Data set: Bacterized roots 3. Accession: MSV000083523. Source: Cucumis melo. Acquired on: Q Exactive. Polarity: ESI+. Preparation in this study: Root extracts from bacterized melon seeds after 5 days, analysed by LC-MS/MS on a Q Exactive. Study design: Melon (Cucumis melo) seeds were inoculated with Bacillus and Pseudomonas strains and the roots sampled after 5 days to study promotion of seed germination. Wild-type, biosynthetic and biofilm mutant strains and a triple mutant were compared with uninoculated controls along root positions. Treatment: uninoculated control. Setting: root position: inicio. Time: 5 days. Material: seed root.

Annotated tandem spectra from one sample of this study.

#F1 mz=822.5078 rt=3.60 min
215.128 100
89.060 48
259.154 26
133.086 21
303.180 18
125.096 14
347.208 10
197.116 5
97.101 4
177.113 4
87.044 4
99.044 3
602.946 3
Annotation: C37H76NO18+; most likely C37H72O18 as [M+NH4]+. No structure assigned. Estimated probability 0.94.
Ranked candidates for C37H72O18 [M+NH4]+: O=C(O)CCCCCCCC(=O)OCCOCCOCCOCCOCCOCCOCCOCCOCCOCCOCCOCCOCCOCCO (in silico) (17%); not listed (83%)
Peaks: 89.060 C4H9O2+; 125.096 C8H13O+; 133.086 C6H13O3+; 197.116 C11H17O3+; 215.128 C11H19O4+; 259.154 C13H23O5+; 303.180 C15H27O6+; 347.208 C17H31O7+

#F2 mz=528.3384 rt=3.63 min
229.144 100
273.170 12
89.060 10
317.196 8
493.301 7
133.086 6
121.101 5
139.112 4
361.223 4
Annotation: C24H50NO11+; most likely C24H46O11 as [M+NH4]+. No structure assigned. Estimated probability 0.96.
Peaks: 89.060 C4H9O2+; 121.101 C9H13+; 133.086 C6H13O3+; 139.112 C9H15O+; 229.144 C12H21O4+; 273.170 C14H25O5+; 493.301 C24H45O10+ (H2O + NH3 lost)

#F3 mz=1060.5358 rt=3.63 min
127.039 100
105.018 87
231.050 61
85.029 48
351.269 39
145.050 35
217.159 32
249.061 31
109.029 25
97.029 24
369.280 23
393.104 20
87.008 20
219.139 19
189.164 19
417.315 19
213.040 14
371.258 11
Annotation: C51H82NO22+; most likely C51H78O22 as [M+NH4]+. No structure assigned. Estimated probability 0.92.
Peaks: 85.029 C4H5O2+; 87.008 C3H3O3+; 97.029 C5H5O2+; 105.018 C3H5O4+; 109.029 C6H5O2+; 127.039 C6H7O3+; 145.050 C6H9O4+; 189.164 C14H21+; 213.040 C9H9O6+; 217.159 C15H21O+; 219.139 C14H19O2+; 231.050 C9H11O7+; 249.061 C9H13O8+; 351.269 C25H35O+; 369.280 C25H37O2+; 371.258 C24H35O3+; 393.104 C15H21O12+; 417.315 C30H41O+

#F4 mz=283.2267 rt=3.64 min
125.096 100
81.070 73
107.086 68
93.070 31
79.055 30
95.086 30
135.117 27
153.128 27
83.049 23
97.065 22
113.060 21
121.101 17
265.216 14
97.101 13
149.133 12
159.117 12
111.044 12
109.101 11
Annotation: Ion formula probably C17H31O3+. Estimated probability 0.78.
Peaks: 79.055 C6H7+; 81.070 C6H9+; 83.049 C5H7O+; 93.070 C7H9+; 95.086 C7H11+; 97.065 C6H9O+; 97.101 C7H13+; 107.086 C8H11+; 109.101 C8H13+; 111.044 C6H7O2+; 113.060 C6H9O2+; 121.101 C9H13+; 125.096 C8H13O+; 135.117 C10H15+; 149.133 C11H17+; 153.128 C10H17O+; 265.216 C17H29O2+ (H2O lost)

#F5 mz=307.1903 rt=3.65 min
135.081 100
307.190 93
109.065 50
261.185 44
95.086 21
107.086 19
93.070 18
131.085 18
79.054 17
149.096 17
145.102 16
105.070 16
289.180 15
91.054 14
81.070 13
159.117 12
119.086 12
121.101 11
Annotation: Composition C18H27O4+; not identified further. Estimated probability 0.99.
Peaks: 79.054 C6H7+; 81.070 C6H9+; 91.054 C7H7+; 93.070 C7H9+; 95.086 C7H11+; 105.070 C8H9+; 107.086 C8H11+; 109.065 C7H9O+; 119.086 C9H11+; 121.101 C9H13+; 131.085 C10H11+; 135.081 C9H11O+; 145.102 C11H13+; 149.096 C10H13O+; 159.117 C12H15+; 261.185 C17H25O2+ (CH2O2 lost); 289.180 C18H25O3+ (H2O lost); 307.190 precursor

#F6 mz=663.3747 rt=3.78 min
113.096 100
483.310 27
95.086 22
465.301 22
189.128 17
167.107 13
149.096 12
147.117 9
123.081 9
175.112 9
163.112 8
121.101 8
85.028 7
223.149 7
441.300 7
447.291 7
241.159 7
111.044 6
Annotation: Composition C36H55O11+; not identified further. Estimated probability 0.99.
Peaks: 85.028 C4H5O2+; 95.086 C7H11+; 111.044 C6H7O2+; 113.096 C7H13O+; 121.101 C9H13+; 123.081 C8H11O+; 147.117 C11H15+; 149.096 C10H13O+; 163.112 C11H15O+; 167.107 C10H15O2+; 175.112 C12H15O+; 189.128 C13H17O+; 223.149 C17H19+; 241.159 C17H21O+; 441.300 C28H41O4+; 465.301 C30H41O4+; 483.310 C30H43O5+

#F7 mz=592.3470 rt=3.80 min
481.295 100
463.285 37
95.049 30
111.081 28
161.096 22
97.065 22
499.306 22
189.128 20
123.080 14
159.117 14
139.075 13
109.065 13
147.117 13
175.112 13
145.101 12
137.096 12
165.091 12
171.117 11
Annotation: C32H50NO9+; most likely C32H46O9 as [M+NH4]+. No structure assigned. Estimated probability 0.91.
Ranked candidates for C32H46O9 [M+NH4]+: Cucurbitacin A, CC(=O)OC(C)(C)C=CC(=O)C(C)(O)C1C(O)CC2(C)C3CC=C4C(CC(O)C(=O)C4(C)C)C3(CO)C(=O)CC12C (6%); CC(C)(C=CC(=O)C(C)(O)C1C(O)CC2(C)C3CC=C4C(CC(O)C(=O)C4(C)C)C3(C)C(=O)CC12C)OC(=O)CO (in silico) (4%); not listed (90%)
Peaks: 95.049 C6H7O+; 97.065 C6H9O+; 109.065 C7H9O+; 111.081 C7H11O+; 123.080 C8H11O+; 137.096 C9H13O+; 139.075 C8H11O2+; 145.101 C11H13+; 147.117 C11H15+; 159.117 C12H15+; 161.096 C11H13O+; 165.091 C10H13O2+; 171.117 C13H15+; 175.112 C12H15O+; 189.128 C13H17O+; 463.285 C30H39O4+; 481.295 C30H41O5+; 499.306 C30H43O6+ (C2H7NO3 lost)

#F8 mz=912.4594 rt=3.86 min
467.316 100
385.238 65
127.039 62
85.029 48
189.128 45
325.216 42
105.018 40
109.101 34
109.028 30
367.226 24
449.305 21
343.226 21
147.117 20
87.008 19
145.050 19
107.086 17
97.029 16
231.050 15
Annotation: C45H70NO18+; most likely C45H66O18 as [M+NH4]+. No structure assigned. Class: Steroids and steroid derivatives. Estimated probability 0.98.
Peaks: 85.029 C4H5O2+; 87.008 C3H3O3+; 97.029 C5H5O2+; 105.018 C3H5O4+; 107.086 C8H11+; 109.028 C6H5O2+; 109.101 C8H13+; 127.039 C6H7O3+; 145.050 C6H9O4+; 147.117 C11H15+; 189.128 C13H17O+; 231.050 C9H11O7+; 325.216 C22H29O2+; 343.226 C22H31O3+; 367.226 C24H31O3+; 385.238 C24H33O4+; 449.305 C30H41O3+; 467.316 C30H43O4+

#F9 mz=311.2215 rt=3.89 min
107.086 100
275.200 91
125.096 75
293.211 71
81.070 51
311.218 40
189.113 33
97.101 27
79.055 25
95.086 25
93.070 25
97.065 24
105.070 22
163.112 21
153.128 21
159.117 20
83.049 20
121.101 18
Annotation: Composition C18H31O4+; not identified further. Estimated probability 1.00.
Peaks: 79.055 C6H7+; 81.070 C6H9+; 83.049 C5H7O+; 93.070 C7H9+; 95.086 C7H11+; 97.065 C6H9O+; 97.101 C7H13+; 105.070 C8H9+; 107.086 C8H11+; 121.101 C9H13+; 125.096 C8H13O+; 153.128 C10H17O+; 159.117 C12H15+; 163.112 C11H15O+; 189.113 C9H17O4+; 275.200 C18H27O2+ (2 H2O lost); 293.211 C18H29O3+ (H2O lost)

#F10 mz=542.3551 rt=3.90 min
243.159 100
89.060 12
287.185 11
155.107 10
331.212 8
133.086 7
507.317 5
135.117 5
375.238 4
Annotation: C25H52NO11+; most likely C25H48O11 as [M+NH4]+. No structure assigned. Estimated probability 0.98.
Ranked candidates for C25H48O11 [M+NH4]+: O=C(O)CCCCCCCCCC(=O)OCCOCCOCCOCCOCCOCCOCCO (in silico) (16%); not listed (84%)
Peaks: 89.060 C4H9O2+; 133.086 C6H13O3+; 135.117 C10H15+; 155.107 C9H15O2+; 243.159 C13H23O4+; 287.185 C15H27O5+; 507.317 C25H47O10+ (H2O + NH3 lost)

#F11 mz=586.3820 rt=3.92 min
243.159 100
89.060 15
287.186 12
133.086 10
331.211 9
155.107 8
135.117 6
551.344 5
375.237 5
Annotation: C27H56NO12+; most likely C27H52O12 as [M+NH4]+. No structure assigned. Estimated probability 0.95.
Ranked candidates for C27H52O12 [M+NH4]+: O=C(CCCCCCCCCC(=O)OCCOCCOCCOCCO)OCCOCCOCCOCCO (in silico) (15%); not listed (85%)
Peaks: 89.060 C4H9O2+; 133.086 C6H13O3+; 135.117 C10H15+; 155.107 C9H15O2+; 243.159 C13H23O4+; 287.186 C15H27O5+; 551.344 C27H51O11+ (H2O + NH3 lost)

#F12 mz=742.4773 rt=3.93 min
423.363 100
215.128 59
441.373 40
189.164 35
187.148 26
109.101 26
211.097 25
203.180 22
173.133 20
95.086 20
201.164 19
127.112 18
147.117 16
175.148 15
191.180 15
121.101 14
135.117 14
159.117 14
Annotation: C39H68NO12+; most likely C39H64O12 as [M+NH4]+. No structure assigned. Estimated probability 0.93.
Peaks: 95.086 C7H11+; 109.101 C8H13+; 121.101 C9H13+; 127.112 C8H15O+; 135.117 C10H15+; 147.117 C11H15+; 159.117 C12H15+; 173.133 C13H17+; 175.148 C13H19+; 187.148 C14H19+; 189.164 C14H21+; 191.180 C14H23+; 201.164 C15H21+; 203.180 C15H23+; 211.097 C11H15O4+; 215.128 C11H19O4+; 423.363 C30H47O+; 441.373 C30H49O2+

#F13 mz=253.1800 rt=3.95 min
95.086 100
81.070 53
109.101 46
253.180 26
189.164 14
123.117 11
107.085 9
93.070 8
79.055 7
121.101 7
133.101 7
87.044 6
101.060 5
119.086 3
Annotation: C15H25O3+; most likely C15H24O3 as [M+H]+. No structure assigned. Estimated probability 0.79.
Peaks: 79.055 C6H7+; 81.070 C6H9+; 87.044 C4H7O2+; 93.070 C7H9+; 95.086 C7H11+; 101.060 C5H9O2+; 107.085 C8H11+; 109.101 C8H13+; 121.101 C9H13+; 123.117 C9H15+; 133.101 C10H13+; 189.164 C14H21+ (CH2O2 + H2O lost); 253.180 precursor

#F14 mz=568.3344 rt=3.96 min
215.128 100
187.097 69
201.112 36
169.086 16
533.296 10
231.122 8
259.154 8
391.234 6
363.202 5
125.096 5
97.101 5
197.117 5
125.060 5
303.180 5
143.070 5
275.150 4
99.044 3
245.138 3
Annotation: C26H50NO12+; most likely C26H46O12 as [M+NH4]+. No structure assigned. Estimated probability 0.97.
Ranked candidates for C26H46O12 [M+NH4]+: O=C(O)CCCCCCCC(=O)OCCOCCOCCOCCOCCOC(=O)CCCCCC(=O)O (in silico) (10%); not listed (90%)
Peaks: 97.101 C7H13+; 125.060 C7H9O2+; 125.096 C8H13O+; 143.070 C7H11O3+; 169.086 C9H13O3+; 187.097 C9H15O4+; 197.117 C11H17O3+; 201.112 C10H17O4+; 215.128 C11H19O4+; 231.122 C11H19O5+; 259.154 C13H23O5+; 275.150 C13H23O6+; 303.180 C15H27O6+; 363.202 C17H31O8+; 391.234 C19H35O8+; 533.296 C26H45O11+ (H2O + NH3 lost)

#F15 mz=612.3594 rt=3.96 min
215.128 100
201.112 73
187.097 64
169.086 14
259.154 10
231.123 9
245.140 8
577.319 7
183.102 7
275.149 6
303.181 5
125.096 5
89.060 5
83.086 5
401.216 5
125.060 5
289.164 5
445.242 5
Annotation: C28H54NO13+; most likely C28H50O13 as [M+NH4]+. No structure assigned. Estimated probability 0.99.
Peaks: 83.086 C6H11+; 89.060 C4H9O2+; 125.060 C7H9O2+; 125.096 C8H13O+; 169.086 C9H13O3+; 183.102 C10H15O3+; 187.097 C9H15O4+; 201.112 C10H17O4+; 215.128 C11H19O4+; 231.123 C11H19O5+; 259.154 C13H23O5+; 275.149 C13H23O6+; 289.164 C14H25O6+; 303.181 C15H27O6+

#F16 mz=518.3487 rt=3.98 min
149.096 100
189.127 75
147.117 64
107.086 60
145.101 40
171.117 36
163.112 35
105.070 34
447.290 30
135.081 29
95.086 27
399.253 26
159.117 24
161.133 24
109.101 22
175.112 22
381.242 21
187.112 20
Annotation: Composition C30H48NO6+; not identified further. Estimated probability 0.99.
Peaks: 95.086 C7H11+; 105.070 C8H9+; 107.086 C8H11+; 109.101 C8H13+; 135.081 C9H11O+; 145.101 C11H13+; 147.117 C11H15+; 149.096 C10H13O+; 159.117 C12H15+; 161.133 C12H17+; 163.112 C11H15O+; 171.117 C13H15+; 175.112 C12H15O+; 187.112 C13H15O+; 189.127 C13H17O+; 399.253 C25H35O4+; 447.290 C30H39O3+ (H9NO3 lost)

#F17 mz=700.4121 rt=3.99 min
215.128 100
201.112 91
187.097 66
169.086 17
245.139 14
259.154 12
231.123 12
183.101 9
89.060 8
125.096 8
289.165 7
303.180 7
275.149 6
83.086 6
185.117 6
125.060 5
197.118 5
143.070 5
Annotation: C32H62NO15+; most likely C32H58O15 as [M+NH4]+. No structure assigned. Estimated probability 0.93.
Peaks: 83.086 C6H11+; 89.060 C4H9O2+; 125.060 C7H9O2+; 125.096 C8H13O+; 143.070 C7H11O3+; 169.086 C9H13O3+; 183.101 C10H15O3+; 185.117 C10H17O3+; 187.097 C9H15O4+; 197.118 C11H17O3+; 201.112 C10H17O4+; 215.128 C11H19O4+; 231.123 C11H19O5+; 245.139 C12H21O5+; 259.154 C13H23O5+; 275.149 C13H23O6+; 289.165 C14H25O6+; 303.180 C15H27O6+

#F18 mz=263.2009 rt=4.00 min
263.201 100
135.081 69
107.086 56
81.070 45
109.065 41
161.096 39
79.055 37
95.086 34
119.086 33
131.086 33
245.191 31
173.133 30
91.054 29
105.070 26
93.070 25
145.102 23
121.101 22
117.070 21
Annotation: Composition C17H27O2+; not identified further. Estimated probability 1.00.
Peaks: 79.055 C6H7+; 81.070 C6H9+; 91.054 C7H7+; 93.070 C7H9+; 95.086 C7H11+; 105.070 C8H9+; 107.086 C8H11+; 109.065 C7H9O+; 117.070 C9H9+; 119.086 C9H11+; 121.101 C9H13+; 131.086 C10H11+; 135.081 C9H11O+; 145.102 C11H13+; 161.096 C11H13O+; 173.133 C13H17+ (C4H10O2 lost); 245.191 C17H25O+ (H2O lost); 263.201 precursor

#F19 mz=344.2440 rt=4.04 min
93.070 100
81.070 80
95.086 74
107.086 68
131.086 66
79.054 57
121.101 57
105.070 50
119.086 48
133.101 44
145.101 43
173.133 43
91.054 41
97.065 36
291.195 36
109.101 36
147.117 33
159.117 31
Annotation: C18H34NO5+; most likely C18H30O5 as [M+NH4]+. No structure assigned. Estimated probability 0.90.
Peaks: 79.054 C6H7+; 81.070 C6H9+; 91.054 C7H7+; 93.070 C7H9+; 95.086 C7H11+; 97.065 C6H9O+; 105.070 C8H9+; 107.086 C8H11+; 109.101 C8H13+; 119.086 C9H11+; 121.101 C9H13+; 131.086 C10H11+; 133.101 C10H13+; 145.101 C11H13+; 147.117 C11H15+; 159.117 C12H15+; 173.133 C13H17+; 291.195 C18H27O3+ (2 H2O + NH3 lost)

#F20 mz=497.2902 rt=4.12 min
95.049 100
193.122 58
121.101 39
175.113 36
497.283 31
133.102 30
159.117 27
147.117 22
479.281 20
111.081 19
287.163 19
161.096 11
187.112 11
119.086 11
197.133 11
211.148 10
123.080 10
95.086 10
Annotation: Composition C30H41O6+; not identified further. Estimated probability 0.99.
Ranked candidates: Laulimalide, C=C1CC(C)CC2CC=CC(CC=CC(=O)OC(C(O)C=CC3CC(C)=CCO3)CC3OC3C(O)C1)O2 as [M+H-H2O]+ (7%); Cucurbitacin I, CC(C)(O)C=CC(=O)C(C)(O)C1C(O)CC2(C)C3CC=C4C(C=C(O)C(=O)C4(C)C)C3(C)C(=O)CC12C as [M+H-H2O]+ (6%); 25-deacetylcucurbitacin A, CC(C)(O)C=CC(=O)C(C)(O)C1C(O)CC2(C)C3CC=C4C(CC(O)C(=O)C4(C)C)C3(CO)C(=O)CC12C as [M+H-2H2O]+ (4%); not listed (83%)
Peaks: 95.049 C6H7O+; 95.086 C7H11+; 111.081 C7H11O+; 119.086 C9H11+; 121.101 C9H13+; 123.080 C8H11O+; 133.102 C10H13+; 147.117 C11H15+; 159.117 C12H15+; 161.096 C11H13O+; 175.113 C12H15O+; 187.112 C13H15O+; 193.122 C12H17O2+; 197.133 C15H17+; 211.148 C16H19+; 479.281 C30H39O5+ (H2O lost)
